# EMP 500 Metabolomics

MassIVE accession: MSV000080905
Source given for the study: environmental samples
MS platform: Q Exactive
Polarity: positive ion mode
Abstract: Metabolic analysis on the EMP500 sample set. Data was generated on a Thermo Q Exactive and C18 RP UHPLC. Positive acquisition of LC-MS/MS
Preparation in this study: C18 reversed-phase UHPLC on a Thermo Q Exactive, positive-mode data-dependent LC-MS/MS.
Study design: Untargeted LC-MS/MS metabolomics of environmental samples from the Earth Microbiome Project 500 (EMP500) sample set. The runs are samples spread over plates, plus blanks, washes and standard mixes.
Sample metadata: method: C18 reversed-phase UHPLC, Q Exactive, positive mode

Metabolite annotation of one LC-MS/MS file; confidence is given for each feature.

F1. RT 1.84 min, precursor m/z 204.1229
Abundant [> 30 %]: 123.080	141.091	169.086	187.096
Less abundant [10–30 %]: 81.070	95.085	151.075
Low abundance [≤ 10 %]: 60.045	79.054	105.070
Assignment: Fragment formulas: 187.096 C9H15O4+, 123.080 C8H11O+. Composition C9H18NO4+; not identified further.

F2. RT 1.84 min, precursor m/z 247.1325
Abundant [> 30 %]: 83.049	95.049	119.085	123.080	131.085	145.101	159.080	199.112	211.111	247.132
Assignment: Main product ions: 199.112 C14H15O+, 123.080 C8H11O+, 95.049 C6H7O+. Composition C15H19O3+; not identified further.

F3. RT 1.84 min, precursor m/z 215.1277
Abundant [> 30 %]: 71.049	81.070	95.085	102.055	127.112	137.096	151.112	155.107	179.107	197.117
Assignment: Assigned ions: 179.107 C11H15O2+, 95.085 C7H11+. Composition C11H19O4+; not identified further. May be an in-source fragment.

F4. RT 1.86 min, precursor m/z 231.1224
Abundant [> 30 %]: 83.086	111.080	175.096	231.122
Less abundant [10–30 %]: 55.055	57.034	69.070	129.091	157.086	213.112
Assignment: Assigned ions: 213.112 C11H17O4+, 175.096 C8H15O4+, 157.086 C8H13O3+, 111.080 C7H11O+, 83.086 C6H11+, 55.055 C4H7+. Ion C11H19O5+, likely [M+H]+ of C11H18O5; structure open.
Ranked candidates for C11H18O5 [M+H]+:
  0.28 8-(oxiran-2-ylmethoxy)-8-oxooctanoic acid, O=C(O)CCCCCCC(=O)OCC1CO1
  0.72 not listed

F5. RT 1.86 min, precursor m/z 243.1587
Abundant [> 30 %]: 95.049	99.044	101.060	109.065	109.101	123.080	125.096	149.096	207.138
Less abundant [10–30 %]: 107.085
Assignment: Fragments: 207.138 C13H19O2+, 149.096 C10H13O+, 109.101 C8H13+, 99.044 C5H7O2+. Ion C13H23O4+, likely [M+H]+ of C13H22O4; structure open.

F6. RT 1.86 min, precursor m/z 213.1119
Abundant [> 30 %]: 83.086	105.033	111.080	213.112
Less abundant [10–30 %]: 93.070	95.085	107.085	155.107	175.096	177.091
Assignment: Main product ions: 175.096 C8H15O4+, 111.080 C7H11O+, 107.085 C8H11+, 105.033 C7H5O+, 93.070 C7H9+, 83.086 C6H11+. Composition C11H17O4+; not identified further.

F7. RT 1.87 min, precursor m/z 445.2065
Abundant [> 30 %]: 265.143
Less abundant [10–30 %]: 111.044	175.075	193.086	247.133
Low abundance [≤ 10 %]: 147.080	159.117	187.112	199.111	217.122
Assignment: Fragment formulas: 265.143 C15H21O4+, 247.133 C15H19O3+, 193.086 C11H13O3+, 111.044 C6H7O2+. Level 2: C21H32O10 | [M+H]+ | CC(C=CC1(O)C2(C)COC1(C)CC(OC1OC(CO)C(O)C(O)C1O)C2)=CC(=O)O Stereochemistry is not determined. (Prenol lipids)

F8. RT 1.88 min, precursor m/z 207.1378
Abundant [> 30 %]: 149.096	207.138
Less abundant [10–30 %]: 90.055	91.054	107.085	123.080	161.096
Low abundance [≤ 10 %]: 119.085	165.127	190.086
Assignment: Peaks explained: 149.096 C10H13O+, 107.085 C8H11+. Composition C13H19O2+; not identified further.

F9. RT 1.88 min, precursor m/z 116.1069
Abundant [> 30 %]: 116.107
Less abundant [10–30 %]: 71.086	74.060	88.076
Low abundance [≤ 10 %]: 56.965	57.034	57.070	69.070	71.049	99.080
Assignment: Composition C6H14NO+; not identified further. Class: Fatty Acyls.

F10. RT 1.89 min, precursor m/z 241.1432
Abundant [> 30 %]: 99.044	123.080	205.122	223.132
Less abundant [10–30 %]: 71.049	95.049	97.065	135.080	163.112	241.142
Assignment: Assigned ions: 223.132 C13H19O3+, 123.080 C8H11O+, 99.044 C5H7O2+. Composition C13H21O4+; not identified further.

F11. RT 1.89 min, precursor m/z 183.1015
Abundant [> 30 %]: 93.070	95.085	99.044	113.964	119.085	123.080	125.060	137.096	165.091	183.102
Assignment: Peaks explained: 123.080 C8H11O+, 99.044 C5H7O2+. Composition C10H15O3+; not identified further.

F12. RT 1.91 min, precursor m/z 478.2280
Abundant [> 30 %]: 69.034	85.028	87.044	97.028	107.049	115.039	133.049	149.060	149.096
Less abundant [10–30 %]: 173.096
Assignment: Assigned ions: 133.049 C5H9O4+, 115.039 C5H7O3+, 107.049 C7H7O+, 97.028 C5H5O2+. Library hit: C(C)(CCc1ccc(O)cc1)OC1OC(COC2OCC(O)(CO)C2O)C(O)C(O)C1O; C21H32O11; [M+NH4]+. Isomers are not excluded. Belongs to Fatty Acyls.

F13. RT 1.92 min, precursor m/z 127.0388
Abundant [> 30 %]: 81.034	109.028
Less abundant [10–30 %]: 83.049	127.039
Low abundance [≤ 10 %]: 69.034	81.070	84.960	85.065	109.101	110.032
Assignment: Fragment formulas: 109.028 C6H5O2+, 83.049 C5H7O+, 81.034 C5H5O+, 69.034 C4H5O+. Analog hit: 3,4-dihydroxyphenylglycol | OCC(O)c1ccc(O)c(O)c1 | [M+H-H2O]+ | delta -26.0157 | -C2H2. (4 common, 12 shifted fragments) Ion formula C6H7O3+. The scaffold is a hypothesis.

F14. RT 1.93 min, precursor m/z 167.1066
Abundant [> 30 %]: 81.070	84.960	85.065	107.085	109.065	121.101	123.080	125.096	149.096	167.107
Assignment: Assigned ions: 109.065 C7H9O+, 107.085 C8H11+. Composition C10H15O2+; not identified further.

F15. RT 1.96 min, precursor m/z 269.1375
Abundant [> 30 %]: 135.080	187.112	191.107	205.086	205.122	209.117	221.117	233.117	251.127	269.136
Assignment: No annotation.

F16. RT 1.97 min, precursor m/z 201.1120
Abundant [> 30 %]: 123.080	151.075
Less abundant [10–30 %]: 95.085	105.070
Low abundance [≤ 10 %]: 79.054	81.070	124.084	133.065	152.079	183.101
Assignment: Peaks explained: 151.075 C9H11O2+, 133.065 C9H9O+, 123.080 C8H11O+, 105.070 C8H9+, 95.085 C7H11+, 81.070 C6H9+. Composition C10H17O4+; not identified further.

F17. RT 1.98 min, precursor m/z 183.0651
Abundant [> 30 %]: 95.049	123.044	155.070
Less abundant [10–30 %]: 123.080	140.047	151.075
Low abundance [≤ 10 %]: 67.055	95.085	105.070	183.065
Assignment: Fragments: 155.070 C8H11O3+, 123.044 C7H7O2+, 105.070 C8H9+, 95.085 C7H11+, 95.049 C6H7O+, 67.055 C5H7+. Ion C9H11O4+, likely [M+H]+ of C9H10O4; structure open.
Ranked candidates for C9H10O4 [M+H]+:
  0.28 Syringaldehyde, COc1cc(C=O)cc(OC)c1O
  0.03 5-hydroxy-2,4-dimethoxybenzaldehyde, COc1cc(OC)c(C=O)cc1O
  0.03 4-hydroxy-2,5-dimethoxybenzaldehyde, COc1cc(C=O)c(OC)cc1O
  0.66 not listed

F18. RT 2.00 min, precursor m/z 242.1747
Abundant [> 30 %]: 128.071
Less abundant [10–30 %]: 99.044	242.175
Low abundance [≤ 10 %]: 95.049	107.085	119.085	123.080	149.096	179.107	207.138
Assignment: Main product ions: 128.071 C6H10NO2+, 99.044 C5H7O2+. Composition C13H24NO3+; not identified further.

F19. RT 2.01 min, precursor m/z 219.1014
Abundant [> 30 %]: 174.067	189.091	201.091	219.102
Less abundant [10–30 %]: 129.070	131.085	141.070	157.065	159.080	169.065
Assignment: Fragment formulas: 201.091 C13H13O2+, 189.091 C12H13O2+. Composition C13H15O3+; not identified further.

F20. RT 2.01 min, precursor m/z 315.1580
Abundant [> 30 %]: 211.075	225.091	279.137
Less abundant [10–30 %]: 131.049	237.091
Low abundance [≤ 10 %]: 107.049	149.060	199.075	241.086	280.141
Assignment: Fragment formulas: 279.137 C19H19O2+, 237.091 C16H13O2+, 225.091 C15H13O2+, 211.075 C14H11O2+. Composition C19H23O4+; not identified further.

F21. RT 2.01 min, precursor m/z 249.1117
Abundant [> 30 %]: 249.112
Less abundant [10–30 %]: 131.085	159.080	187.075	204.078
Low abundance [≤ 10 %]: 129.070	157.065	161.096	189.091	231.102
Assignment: Main product ions: 187.075 C12H11O2+, 159.080 C11H11O+, 131.085 C10H11+. Composition C14H17O4+; not identified further.

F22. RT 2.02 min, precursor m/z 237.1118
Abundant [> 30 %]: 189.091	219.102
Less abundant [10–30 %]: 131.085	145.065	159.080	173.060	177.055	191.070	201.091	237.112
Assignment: Assigned ions: 219.102 C13H15O3+, 189.091 C12H13O2+, 159.080 C11H11O+. Composition C13H17O4+; not identified further.

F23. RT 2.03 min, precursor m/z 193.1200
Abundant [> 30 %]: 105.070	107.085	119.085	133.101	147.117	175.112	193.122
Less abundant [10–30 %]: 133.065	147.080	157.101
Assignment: Fragment formulas: 147.117 C11H15+, 133.101 C10H13+. Composition C12H17O2+; not identified further.

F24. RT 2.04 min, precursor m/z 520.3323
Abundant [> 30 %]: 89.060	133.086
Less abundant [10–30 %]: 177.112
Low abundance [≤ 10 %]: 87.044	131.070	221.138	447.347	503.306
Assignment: Main product ions: 177.112 C8H17O4+, 133.086 C6H13O3+, 89.060 C4H9O2+. Neutral formula C22H46O12 ([M+NH4]+); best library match undecaethylene glycol, SMILES OCCOCCOCCOCCOCCOCCOCCOCCOCCOCCOCCO. Class: Organooxygen compounds.

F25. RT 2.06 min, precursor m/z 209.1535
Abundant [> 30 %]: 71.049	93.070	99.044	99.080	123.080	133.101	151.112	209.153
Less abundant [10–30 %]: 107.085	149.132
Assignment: Fragments: 151.112 C10H15O+, 123.080 C8H11O+. Composition C13H21O2+; not identified further.

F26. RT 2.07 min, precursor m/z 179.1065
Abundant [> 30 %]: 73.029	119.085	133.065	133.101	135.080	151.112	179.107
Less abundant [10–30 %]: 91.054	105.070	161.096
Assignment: Main product ions: 135.080 C9H11O+, 133.101 C10H13+, 73.029 C3H5O2+. Composition C11H15O2+; not identified further.

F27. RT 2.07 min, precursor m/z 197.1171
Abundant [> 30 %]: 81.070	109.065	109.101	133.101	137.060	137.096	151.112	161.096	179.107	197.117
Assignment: Losses: H2O (water) to 179.107. [M+H]+ of C11H16O3. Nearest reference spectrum Loliolide, C12(C)CC(O)CC(C)(C)C1=CC(=O)O2; the fit is partial, so an isomer is as likely. (Organoheterocyclic compounds > Benzofurans)

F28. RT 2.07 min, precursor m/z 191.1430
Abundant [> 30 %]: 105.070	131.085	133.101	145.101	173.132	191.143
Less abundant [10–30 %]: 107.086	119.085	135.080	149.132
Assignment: Assigned ions: 173.132 C13H17+, 133.101 C10H13+, 131.085 C10H11+. Composition C13H19O+; not identified further.

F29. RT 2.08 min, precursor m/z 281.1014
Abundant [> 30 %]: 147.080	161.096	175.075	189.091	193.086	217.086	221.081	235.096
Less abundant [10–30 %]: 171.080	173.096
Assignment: Fragments: 235.096 C13H15O4+, 221.081 C12H13O4+, 217.086 C13H13O3+, 193.086 C11H13O3+, 189.091 C12H13O2+, 175.075 C11H11O2+. Ion C14H17O6+, likely [M+H]+ of C14H16O6; structure open.

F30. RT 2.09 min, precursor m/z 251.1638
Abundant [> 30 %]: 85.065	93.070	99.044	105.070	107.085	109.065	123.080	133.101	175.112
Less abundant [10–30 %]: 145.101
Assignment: Fragment formulas: 123.080 C8H11O+, 109.065 C7H9O+, 105.070 C8H9+, 99.044 C5H7O2+, 93.070 C7H9+, 85.065 C5H9O+. Composition C15H23O3+; not identified further.

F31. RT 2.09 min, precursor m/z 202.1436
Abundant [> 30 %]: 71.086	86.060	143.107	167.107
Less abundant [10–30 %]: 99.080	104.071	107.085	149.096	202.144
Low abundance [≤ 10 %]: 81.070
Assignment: Peaks explained: 143.107 C8H15O2+, 71.086 C5H11+. Composition C10H20NO3+; not identified further.

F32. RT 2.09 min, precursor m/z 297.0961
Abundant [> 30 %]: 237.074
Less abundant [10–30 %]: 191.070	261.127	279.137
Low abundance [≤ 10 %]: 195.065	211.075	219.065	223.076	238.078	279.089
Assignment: No confident match or formula.

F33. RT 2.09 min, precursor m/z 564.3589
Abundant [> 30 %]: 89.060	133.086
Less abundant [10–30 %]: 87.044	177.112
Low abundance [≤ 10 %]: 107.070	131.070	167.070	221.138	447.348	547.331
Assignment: Main product ions: 133.086 C6H13O3+, 89.060 C4H9O2+. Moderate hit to dodecaethylene glycol, OCCOCCOCCOCCOCCOCCOCCOCCOCCOCCOCCOCCO; C24H50O13 as [M+NH4]+. The formula is firmer than the structure. (Organooxygen compounds)

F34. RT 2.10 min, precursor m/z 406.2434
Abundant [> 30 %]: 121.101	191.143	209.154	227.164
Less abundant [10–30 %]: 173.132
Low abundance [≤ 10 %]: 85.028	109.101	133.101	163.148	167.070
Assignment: Peaks explained: 227.164 C13H23O3+, 209.154 C13H21O2+, 191.143 C13H19O+, 173.132 C13H17+, 167.070 C9H11O3+, 121.101 C9H13+. Ion C19H36NO8+, likely [M+NH4]+ of C19H32O8; structure open.

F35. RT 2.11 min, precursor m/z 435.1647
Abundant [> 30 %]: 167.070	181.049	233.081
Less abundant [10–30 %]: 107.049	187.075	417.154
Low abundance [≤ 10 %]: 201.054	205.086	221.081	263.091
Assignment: Fragments: 233.081 C13H13O4+, 181.049 C9H9O4+, 167.070 C9H11O3+. Ion C22H27O9+, likely [M+H]+ of C22H26O9; structure open. Class: Furanoid lignans.
Ranked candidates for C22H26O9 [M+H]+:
  0.45 Ciwujiatone, COc1cc(C(=O)C2COC(c3cc(OC)c(O)c(OC)c3)C2CO)cc(OC)c1O
  0.03 COc1cc(C2OCC3C2COC3(O)c2cc(OC)c(O)c(OC)c2)cc(OC)c1O (in silico)
  0.52 not listed

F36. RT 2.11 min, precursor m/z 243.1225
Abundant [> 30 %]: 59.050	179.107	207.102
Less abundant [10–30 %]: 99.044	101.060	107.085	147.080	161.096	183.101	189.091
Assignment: Assigned ions: 207.102 C12H15O3+, 183.101 C10H15O3+, 179.107 C11H15O2+, 161.096 C11H13O+, 101.060 C5H9O2+, 59.050 C3H7O+. Composition C12H19O5+; not identified further.

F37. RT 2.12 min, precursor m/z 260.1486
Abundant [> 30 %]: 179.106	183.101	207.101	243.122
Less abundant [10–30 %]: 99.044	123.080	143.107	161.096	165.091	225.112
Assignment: Peaks explained: 243.122 C12H19O5+, 207.101 C12H15O3+, 183.101 C10H15O3+, 179.106 C11H15O2+. Ion C12H22NO5+, likely [M+NH4]+ of C12H18O5; structure open.

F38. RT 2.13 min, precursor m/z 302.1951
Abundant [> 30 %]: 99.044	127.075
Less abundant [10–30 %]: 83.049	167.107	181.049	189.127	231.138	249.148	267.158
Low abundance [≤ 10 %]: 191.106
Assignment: Fragments: 127.075 C7H11O2+, 99.044 C5H7O2+. Ion C15H28NO5+, likely [M+NH4]+ of C15H24O5; structure open.
Ranked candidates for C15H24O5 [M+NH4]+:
  0.15 14-hydroxypentadecane-2,5,8,11-tetrone, CC(=O)CCC(=O)CCC(=O)CCC(=O)CCC(C)O
  0.85 not listed
